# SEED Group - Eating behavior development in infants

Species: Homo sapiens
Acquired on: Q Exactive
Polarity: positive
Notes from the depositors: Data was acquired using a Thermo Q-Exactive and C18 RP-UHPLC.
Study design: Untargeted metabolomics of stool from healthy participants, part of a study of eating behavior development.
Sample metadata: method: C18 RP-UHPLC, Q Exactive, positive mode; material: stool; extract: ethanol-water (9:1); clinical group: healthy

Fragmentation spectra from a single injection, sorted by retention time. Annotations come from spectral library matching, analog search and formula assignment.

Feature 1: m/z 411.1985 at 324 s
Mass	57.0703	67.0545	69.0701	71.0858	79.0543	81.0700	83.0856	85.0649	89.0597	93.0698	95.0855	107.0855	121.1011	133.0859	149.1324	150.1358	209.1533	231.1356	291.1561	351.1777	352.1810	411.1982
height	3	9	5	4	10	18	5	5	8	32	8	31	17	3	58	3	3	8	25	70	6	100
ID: Ion C19H32NaO8+, likely [M+Na]+ of C19H32O8; structure open. Class: Carboxylic acids and derivatives.
Annotated peaks: 411.1982: C19H32NaO8+ (precursor); 351.1777: C17H28NaO6+ loss of C2H4O2; 291.1561: C15H24NaO4+ loss of C4H8O4; 231.1356: C13H20NaO2+ loss of C6H12O6; 209.1533: C13H21O2+; 149.1324: C11H17+; 133.0859: C6H13O3+; 107.0855: C8H11+; 95.0855: C7H11+; 93.0698: C7H9+; 89.0597: C4H9O2+; 85.0649: C5H9O+; 83.0856: C6H11+; 81.0700: C6H9+; 79.0543: C6H7+; 71.0858: C5H11+; 69.0701: C5H9+; 67.0545: C5H7+; 57.0703: C4H9+

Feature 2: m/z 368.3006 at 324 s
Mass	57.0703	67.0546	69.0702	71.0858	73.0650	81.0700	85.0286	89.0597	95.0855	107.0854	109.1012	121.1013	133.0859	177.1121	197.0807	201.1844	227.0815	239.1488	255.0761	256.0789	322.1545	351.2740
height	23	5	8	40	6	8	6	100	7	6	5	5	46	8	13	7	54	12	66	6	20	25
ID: Ion C18H42NO6+, likely [M+NH4]+ of C18H38O6; structure open. Class: Organooxygen compounds.
Possible structures for C18H38O6 [M+NH4]+ (probability): 3,6,9,12,15-Pentaoxatricosan-1-ol, CCCCCCCCOCCOCCOCCOCCOCCO: 0.29; CCC(C)CCCCOCCOCCOCCOCCOCCO: 0.11; not listed: 0.60
Annotated peaks: 351.2740: C18H39O6+ loss of NH3; 239.1488: C10H23O6+ loss of C8H19N; 201.1844: C12H25O2+ loss of C6H17NO4; 177.1121: C8H17O4+ loss of C10H25NO2; 133.0859: C6H13O3+; 109.1012: C8H13+; 107.0854: C8H11+; 95.0855: C7H11+; 89.0597: C4H9O2+; 85.0286: C4H5O2+; 81.0700: C6H9+; 73.0650: C4H9O+; 71.0858: C5H11+; 69.0702: C5H9+; 67.0546: C5H7+; 57.0703: C4H9+

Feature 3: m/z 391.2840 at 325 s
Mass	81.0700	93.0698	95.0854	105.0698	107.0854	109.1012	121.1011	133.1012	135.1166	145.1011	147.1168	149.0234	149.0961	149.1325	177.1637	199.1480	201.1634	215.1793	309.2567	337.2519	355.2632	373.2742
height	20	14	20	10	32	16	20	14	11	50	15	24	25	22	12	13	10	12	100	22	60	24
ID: Putatively 12-Ketolithocholic acid (C24H38O4, [M+H]+): CC(CCC(=O)O)C1CCC2C3CCC4CC(O)CCC4(C)C3CC(=O)C12C.
Annotated peaks: 373.2742: C24H37O3+ loss of H2O; 355.2632: C24H35O2+ loss of 2 H2O; 337.2519: C24H33O+ loss of 3 H2O; 309.2567: C23H33+ loss of CH6O4; 215.1793: C16H23+ loss of C8H16O4; 201.1634: C15H21+ loss of C9H18O4; 199.1480: C15H19+ loss of C9H20O4; 149.1325: C11H17+; 147.1168: C11H15+; 145.1011: C11H13+; 135.1166: C10H15+; 133.1012: C10H13+; 109.1012: C8H13+; 107.0854: C8H11+; 105.0698: C8H9+; 95.0854: C7H11+; 93.0698: C7H9+; 81.0700: C6H9+

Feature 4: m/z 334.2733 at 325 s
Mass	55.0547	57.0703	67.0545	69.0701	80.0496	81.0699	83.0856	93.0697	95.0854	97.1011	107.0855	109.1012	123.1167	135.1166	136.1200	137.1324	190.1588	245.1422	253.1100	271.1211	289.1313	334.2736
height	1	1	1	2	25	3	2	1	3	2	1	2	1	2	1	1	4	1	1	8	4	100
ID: Composition C21H36NO2+; not identified further.
Possible structures for C21H36NO2 [M]+ (probability): 16-pyridin-1-ium-1-ylhexadecanoic acid, O=C(O)CCCCCCCCCCCCCCC[n+]1ccccc1: 0.21; not listed: 0.79
Annotated peaks: 334.2736: C21H36NO2+ (precursor); 190.1588: C13H20N+ loss of C8H16O2; 137.1324: C10H17+ loss of C11H19NO2; 135.1166: C10H15+ loss of C11H21NO2; 123.1167: C9H15+; 109.1012: C8H13+; 107.0855: C8H11+; 97.1011: C7H13+; 95.0854: C7H11+; 93.0697: C7H9+; 83.0856: C6H11+; 81.0699: C6H9+; 80.0496: C5H6N+; 69.0701: C5H9+; 57.0703: C4H9+; 55.0547: C4H7+

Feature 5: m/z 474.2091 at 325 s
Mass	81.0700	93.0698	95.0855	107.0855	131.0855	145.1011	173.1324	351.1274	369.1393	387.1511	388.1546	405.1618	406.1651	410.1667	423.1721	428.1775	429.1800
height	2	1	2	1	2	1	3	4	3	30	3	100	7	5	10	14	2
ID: Unknown.

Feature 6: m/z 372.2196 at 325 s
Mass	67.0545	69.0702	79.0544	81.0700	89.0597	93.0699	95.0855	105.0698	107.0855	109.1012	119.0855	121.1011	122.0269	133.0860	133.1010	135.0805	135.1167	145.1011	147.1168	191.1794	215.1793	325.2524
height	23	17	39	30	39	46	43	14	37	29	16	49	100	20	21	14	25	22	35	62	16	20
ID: Ion C19H34NO4S+, likely [M+H]+ of C19H33NO4S; structure open.
Possible structures for C19H33NO4S [M+H]+ (probability): CCCCCCCCCC=CC=CC(CC(=O)O)SCC(N)C(=O)O (in silico): 0.10; not listed: 0.90
Annotated peaks: 215.1793: C16H23+ loss of C3H11NO4S; 191.1794: C14H23+ loss of C5H11NO4S; 147.1168: C11H15+; 145.1011: C11H13+; 135.1167: C10H15+; 135.0805: C9H11O+; 133.1010: C10H13+; 122.0269: C3H8NO2S+; 119.0855: C9H11+; 109.1012: C8H13+; 107.0855: C8H11+; 105.0698: C8H9+; 95.0855: C7H11+; 93.0699: C7H9+; 81.0700: C6H9+; 79.0544: C6H7+; 69.0702: C5H9+; 67.0545: C5H7+

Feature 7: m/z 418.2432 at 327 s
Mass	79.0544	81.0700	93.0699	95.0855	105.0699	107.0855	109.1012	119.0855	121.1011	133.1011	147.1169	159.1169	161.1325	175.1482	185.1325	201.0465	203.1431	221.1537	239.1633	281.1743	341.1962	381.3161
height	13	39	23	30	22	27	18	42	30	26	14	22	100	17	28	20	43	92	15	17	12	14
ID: Ion C20H36NO8+, likely [M+NH4]+ of C20H32O8; structure open.
Annotated peaks: 341.1962: C18H29O6+ loss of C2H7NO2; 281.1743: C16H25O4+ loss of C4H11NO4; 239.1633: C14H23O3+ loss of C6H13NO5; 221.1537: C14H21O2+ loss of C6H15NO6; 203.1431: C14H19O+; 185.1325: C14H17+; 175.1482: C13H19+; 161.1325: C12H17+; 159.1169: C12H15+; 147.1169: C11H15+; 133.1011: C10H13+; 119.0855: C9H11+; 109.1012: C8H13+; 107.0855: C8H11+; 105.0699: C8H9+; 95.0855: C7H11+; 93.0699: C7H9+; 81.0700: C6H9+; 79.0544: C6H7+

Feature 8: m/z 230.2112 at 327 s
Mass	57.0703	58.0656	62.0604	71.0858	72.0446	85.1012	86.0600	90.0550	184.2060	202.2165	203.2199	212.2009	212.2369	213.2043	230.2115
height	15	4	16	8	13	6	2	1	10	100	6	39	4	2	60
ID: Ion C13H28NO2+, likely [M+H]+ of C13H27NO2; structure open.
Annotated peaks: 230.2115: C13H28NO2+ (precursor); 212.2009: C13H26NO+ loss of H2O; 202.2165: C12H28NO+ loss of CO; 184.2060: C12H26N+ loss of CH2O2; 85.1012: C6H13+ loss of C7H15NO2; 72.0446: C3H6NO+ loss of C10H22O; 71.0858: C5H11+ loss of C8H17NO2; 62.0604: C2H8NO+ loss of C11H20O; 57.0703: C4H9+ loss of C9H19NO2
